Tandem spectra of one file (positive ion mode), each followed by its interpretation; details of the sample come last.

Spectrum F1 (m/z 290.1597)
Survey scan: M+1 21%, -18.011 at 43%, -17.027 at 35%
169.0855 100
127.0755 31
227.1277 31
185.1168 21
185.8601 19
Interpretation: Ion C13H24NO6+, likely [M+NH4]+ of C13H20O6; structure open. Observed at 310 s. Collision energy 30.
Annotated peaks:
- 127.0755: C7H11O2+
- 169.0855: C9H13O3+
- 185.1168: C10H17O3+
- 227.1277: C12H19O4+ (loss of CH5NO2)

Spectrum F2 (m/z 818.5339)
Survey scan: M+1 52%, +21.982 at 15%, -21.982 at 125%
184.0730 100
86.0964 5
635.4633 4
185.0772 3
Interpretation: Lipid PC 38:8;O (C46H76NO9P, [M+H]+); chains and positions are not fixed. Observed at 310 s. Collision energy 30.
Annotated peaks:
- 86.0964: C5H12N+
- 184.0730: C5H15NO4P+
- 635.4633: C34H68O8P+

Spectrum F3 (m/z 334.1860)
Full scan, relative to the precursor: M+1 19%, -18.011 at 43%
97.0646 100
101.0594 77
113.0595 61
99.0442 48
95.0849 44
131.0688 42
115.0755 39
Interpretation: Composition C15H28NO7+; not identified further. Observed at 311 s. Collision energy 30.
Annotated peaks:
- 95.0849: C7H11+
- 97.0646: C6H9O+
- 99.0442: C5H7O2+
- 101.0594: C5H9O2+
- 113.0595: C6H9O2+
- 115.0755: C6H11O2+

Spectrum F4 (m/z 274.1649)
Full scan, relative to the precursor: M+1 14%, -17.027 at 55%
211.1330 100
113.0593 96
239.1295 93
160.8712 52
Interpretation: Composition C13H24NO5+; not identified further. Observed at 312 s. Collision energy 30.
Annotated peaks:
- 113.0593: C6H9O2+
- 211.1330: C12H19O3+ (loss of CH5NO2)

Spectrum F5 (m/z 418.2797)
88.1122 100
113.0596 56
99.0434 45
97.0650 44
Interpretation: Composition C21H40NO7+; not identified further. Observed at 314 s. Collision energy 30.
Annotated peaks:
- 88.1122: C5H14N+
- 97.0650: C6H9O+
- 99.0434: C5H7O2+
- 113.0596: C6H9O2+

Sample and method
Instrument: Thermo Orbitrap ID-X Tribrid
Method: positive mode lipidomics, C18
Run type: pooled QC
Sample: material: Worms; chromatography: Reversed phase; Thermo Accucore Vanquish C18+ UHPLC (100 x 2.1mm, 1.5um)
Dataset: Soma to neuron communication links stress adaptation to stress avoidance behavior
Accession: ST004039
